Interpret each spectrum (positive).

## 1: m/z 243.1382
97.0648:12[C6H9O+] 109.1008:5[C8H13+] 113.0598:100[C6H9O2+] 119.0857:6[C9H11+] 143.0853:5[C11H11+] 147.0804:26[C10H11O+] 157.1004:5[C12H13+] 159.0802:6[C11H11O+] 169.1006:5[C13H13+] 183.1161:5[C14H15+] 197.1333:6[C15H17+] 201.1273:5[C14H17O+] 225.1285:8[C16H17O+] 243.1371:37[C16H19O2+ precursor]
Call: The ion is C16H19O2+. Observed at 496 s.

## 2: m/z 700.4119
87.0442:4[C4H7O2+] 89.0598:22[C4H9O2+] 99.0442:100[C5H7O2+] 99.0805:6[C6H11O+] 133.0861:16[C6H13O3+] 143.0706:5[C7H11O3+]
Call: Ion C32H62NO15+, likely [M+NH4]+ of C32H58O15; structure open. Class: Carboxylic acids and derivatives. Observed at 496 s.

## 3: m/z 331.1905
93.0701:16[C7H9+] 95.0493:19[C6H7O+] 95.0856:17[C7H11+] 107.0856:24[C8H11+] 109.1014:19[C8H13+] 135.0807:31[C9H11O+] 149.0961:16[C10H13O+] 153.0910:16[C9H13O2+] 159.0807:24[C11H11O+] 193.0860:31[C11H13O3+] 285.1850:17[C19H25O2+] 295.1694:16[C20H23O2+] 313.1801:39[C20H25O3+] 331.1902:100[C20H27O4+ precursor]
Call: The ion is C20H27O4+. Observed at 496 s.

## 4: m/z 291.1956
95.0856:44[C7H11+] 107.0857:55[C8H11+] 111.0806:50[C7H11O+] 145.1014:37[C11H13+] 151.0755:100[C9H11O2+] 189.1275:45[C13H17O+] 207.1381:72[C13H19O2+] 231.1383:36[C15H19O2+] 233.1538:79[C15H21O2+] 243.2516:73 273.1490:37 273.1853:63[C18H25O2+] 274.1523:39 291.1956:98[C18H27O3+ precursor]
Call: The ion is C18H27O3+. Observed at 499 s.

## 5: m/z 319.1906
93.0700:18[C7H9+] 95.0857:26[C7H11+] 107.0856:20[C8H11+] 121.1012:17 123.0806:24[C8H11O+] 145.1013:25[C11H13+] 159.1172:16[C12H15+] 163.1118:19[C11H15O+] 175.1119:18[C12H15O+] 259.1695:24[C17H23O2+] 273.1849:20[C18H25O2+] 283.1696:24[C19H23O2+] 301.1800:46[C19H25O3+] 319.1906:100[C19H27O4+ precursor]
Call: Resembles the [M+H]+ spectrum of parthenolide (C=C1C(=O)OC2C1CCC(C)=CCCC1(C)OC21, m/z 249.1485); the precursor differs by +C4H6O. So [M+H]+ of C19H26O4. The formula is firmer than the structure. Observed at 501 s.

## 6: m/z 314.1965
121.1013:9 133.1014:9[C10H13+] 135.1168:4[C10H15+] 144.1021:4 145.1013:20[C11H13+] 163.1119:29[C11H15O+] 173.1327:45[C13H17+] 191.1433:6[C13H19O+] 195.1016:5[C11H15O3+] 201.1274:7[C14H17O+] 219.1382:26[C14H19O2+] 223.1330:8[C13H19O3+] 237.1488:100[C14H21O3+] 297.1698:6[C16H25O5+]
Call: The ion is C16H28NO5+. Observed at 496 s.

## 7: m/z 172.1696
95.0857:1[C7H11+] 100.1121:7[C6H14N+] 101.1095:1 101.1155:9 109.1013:3[C8H13+] 116.1071:18[C6H14NO+] 130.1592:18[C8H20N+] 130.9669:1 142.1463:1 143.1501:2 172.1698:100[C10H22NO+ precursor]
Call: Ion C10H22NO+, likely [M+H]+ of C10H21NO; structure open. Observed at 499 s.
Possible structures for C10H21NO [M+H]+ (probability): N,N-Dibutylacetamide, CCCCN(CCCC)C(C)=O: 0.12; none of these: 0.88

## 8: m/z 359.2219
83.0494:11[C5H7O+] 95.0493:41[C6H7O+] 97.0650:17[C6H9O+] 119.0855:13[C9H11+] 121.1014:13 131.0857:10[C10H11+] 147.0806:44[C10H11O+] 149.0962:33[C10H13O+] 159.0807:21[C11H11O+] 225.1278:13[C16H17O+] 243.1382:100[C16H19O2+] 281.1903:68[C20H25O+] 299.2008:21[C20H27O2+] 359.2218:15[C22H31O4+ precursor]
Call: The ion is C22H31O4+. Observed at 495 s.

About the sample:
Source given for the study: Ocean Environmental Samples
Instrument: Q Exactive
Study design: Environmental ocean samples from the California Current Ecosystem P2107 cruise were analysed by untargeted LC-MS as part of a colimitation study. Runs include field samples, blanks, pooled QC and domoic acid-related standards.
Method: Q Exactive
Study: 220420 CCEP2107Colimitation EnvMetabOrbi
Keywords: Ocean
